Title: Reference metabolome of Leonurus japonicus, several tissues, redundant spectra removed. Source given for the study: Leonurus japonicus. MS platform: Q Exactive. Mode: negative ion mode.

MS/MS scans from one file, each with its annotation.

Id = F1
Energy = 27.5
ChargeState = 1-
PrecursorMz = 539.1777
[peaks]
57.0345: 14 (C3H5O-);
59.0138: 16 (C2H3O2-);
71.0140: 8 (C3H3O2-);
75.0088: 2;
82.9542: 20;
83.0140: 3;
85.0296: 100 (C4H5O2-);
87.0088: 2;
94.9808: 5;
101.0247: 3;
111.0088: 5 (C5H3O3-);
129.0197: 11 (C5H5O4-);
133.0294: 3;
135.0458: 5 (C8H7O2-);
147.0301: 14 (C5H7O5-);
161.0248: 5 (C9H5O3-);
173.0092: 4;
179.0351: 5 (C9H7O4-);
191.0199: 37 (C6H7O7-);
359.1353: 4;
377.0972: 2;
377.1454: 41 (C16H25O10- (loss of C9H6O3))
$$$$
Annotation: C25H31O13-; most likely C25H32O13 as [M-H]-. No structure assigned.

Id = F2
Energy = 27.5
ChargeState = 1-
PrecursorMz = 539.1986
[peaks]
57.0345: 13 (C3H5O-);
59.0139: 99 (C2H3O2-);
71.0139: 50 (C3H3O2-);
85.0296: 100 (C4H5O2-);
89.0245: 71 (C3H5O3-);
101.0245: 18 (C4H5O3-);
113.0247: 24 (C5H5O3-);
119.0352: 8 (C4H7O4-);
129.0194: 16 (C5H5O4-);
131.0352: 12 (C5H7O4-);
133.0296: 24 (C8H5O2-);
135.0453: 14 (C8H7O2-);
147.0303: 14 (C5H7O5-);
149.0458: 27 (C5H9O5-);
149.0609: 16 (C9H9O2-);
161.0246: 70 (C9H5O3-);
167.0716: 14 (C9H11O3-);
179.0348: 20 (C9H7O4-);
191.0201: 26 (C6H7O7-);
329.1246: 12 (C15H21O8-);
479.1802: 14;
503.1421: 22
$$$$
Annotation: The ion is C22H35O15-.

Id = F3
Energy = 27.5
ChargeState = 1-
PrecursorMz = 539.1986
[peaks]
55.0189: 3;
57.0345: 13 (C3H5O-);
59.0138: 9 (C2H3O2-);
71.0138: 6 (C3H3O2-);
75.0088: 3;
83.0141: 3;
85.0296: 100 (C4H5O2-);
101.0245: 2;
111.0090: 6 (C5H3O3-);
129.0196: 10 (C5H5O4-);
147.0301: 16 (C5H7O5-);
173.0089: 3;
191.0199: 47 (C6H7O7-);
347.1720: 4 (C16H27O8- (loss of C6H8O7));
521.1866: 2;
539.1989: 17 (precursor)
$$$$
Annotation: C22H35O15-; most likely C22H36O15 as [M-H]-. No structure assigned.

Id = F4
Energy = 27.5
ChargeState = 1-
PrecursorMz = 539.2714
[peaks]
55.0188: 6 (C3H3O-);
59.0139: 81 (C2H3O2-);
71.0139: 33 (C3H3O2-);
73.0295: 15 (C3H5O2-);
83.0139: 10 (C4H3O2-);
85.0296: 23 (C4H5O2-);
95.0139: 5 (C5H3O2-);
97.0295: 4;
99.0088: 5 (C4H3O3-);
101.0245: 28 (C4H5O3-);
111.0091: 6 (C5H3O3-);
113.0246: 16 (C5H5O3-);
125.0246: 6 (C6H5O3-);
143.0353: 4 (C6H7O4-);
161.0455: 7 (C6H9O5-);
197.0454: 5 (C9H9O5-);
317.1961: 4;
335.2076: 10 (C16H31O7-);
479.2499: 100 (C22H39O11- (loss of C2H4O2));
480.2536: 6;
497.2607: 71 (C22H41O12- (loss of C2H2O));
498.2642: 5
$$$$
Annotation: Best ion formula, uncertain: C24H43O13-.

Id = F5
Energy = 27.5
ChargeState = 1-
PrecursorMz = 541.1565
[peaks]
59.0139: 10 (C2H3O2-);
71.0138: 20 (C3H3O2-);
73.0295: 33 (C3H5O2-);
85.0296: 17 (C4H5O2-);
97.0296: 12 (C5H5O2-);
99.0089: 28 (C4H3O3-);
101.0245: 24 (C4H5O3-);
121.0297: 36 (C7H5O2-);
123.0089: 10;
135.0454: 12 (C8H7O2-);
137.0246: 21 (C7H5O3-);
138.0325: 12 (C7H6O3-•);
153.0560: 35 (C8H9O3-);
181.0147: 15 (C8H5O5-);
181.0508: 34 (C9H9O4-);
182.0225: 14 (C8H6O5-•);
197.0456: 100 (C9H9O5-);
239.0563: 60 (C11H11O6-);
269.0667: 10 (C12H13O7-);
299.0773: 27 (C13H15O8-);
341.0879: 62 (C15H17O9-);
541.1564: 70 (precursor)
$$$$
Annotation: C24H29O14-; most likely C24H30O14 as [M-H]-. No structure assigned. Likely class: Tannins.

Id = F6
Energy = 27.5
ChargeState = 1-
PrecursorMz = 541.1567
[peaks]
59.0138: 13 (C2H3O2-);
71.0138: 19 (C3H3O2-);
73.0295: 32 (C3H5O2-);
85.0296: 43 (C4H5O2-);
97.0294: 10 (C5H5O2-);
99.0090: 26 (C4H3O3-);
101.0245: 22 (C4H5O3-);
121.0297: 35 (C7H5O2-);
135.0452: 12 (C8H7O2-);
137.0245: 20 (C7H5O3-);
153.0557: 34 (C8H9O3-);
181.0154: 13 (C8H5O5-);
181.0507: 40 (C9H9O4-);
182.0219: 13 (C8H6O5-•);
191.0195: 19 (C6H7O7-);
197.0457: 100 (C9H9O5-);
211.0611: 10 (C10H11O5-);
239.0562: 65 (C11H11O6-);
269.0661: 13 (C12H13O7-);
299.0779: 28 (C13H15O8-);
341.0881: 59 (C15H17O9-);
541.1552: 84 (precursor)
$$$$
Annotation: C24H29O14-; most likely C24H30O14 as [M-H]-. No structure assigned. Likely class: Tannins.

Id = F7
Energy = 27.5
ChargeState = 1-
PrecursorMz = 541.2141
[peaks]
57.0345: 12 (C3H5O-);
59.0138: 8 (C2H3O2-);
71.0139: 6 (C3H3O2-);
73.0295: 3;
75.0089: 3;
83.0140: 3;
85.0296: 100 (C4H5O2-);
99.0090: 3;
111.0090: 5 (C5H3O3-);
121.0297: 4;
129.0196: 13 (C5H5O4-);
147.0302: 15 (C5H7O5-);
153.0558: 4;
173.0090: 3;
187.1341: 2;
191.0199: 56 (C6H7O7-);
197.0455: 12 (C9H9O5-);
239.0562: 3;
341.0881: 3;
349.1874: 6 (C16H29O8- (loss of C6H8O7));
523.2060: 3;
541.2194: 17 (precursor)
$$$$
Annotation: C22H37O15-; most likely C22H38O15 as [M-H]-. No structure assigned.

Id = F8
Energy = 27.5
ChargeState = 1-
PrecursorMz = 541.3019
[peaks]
59.0138: 8 (C2H3O2-);
71.0139: 1;
73.0295: 1;
85.0296: 1;
101.0244: 1;
205.1237: 1;
301.2173: 1 (C20H29O2-);
319.2279: 36 (C20H31O3-);
320.2311: 2;
337.2389: 9 (C20H33O4-);
481.2813: 4 (C26H41O8- (loss of C2H4O2));
499.2916: 13 (C26H43O9- (loss of C2H2O));
541.3019: 100 (precursor)
$$$$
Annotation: The ion is C28H45O10-. Likely class: Prenol lipids.
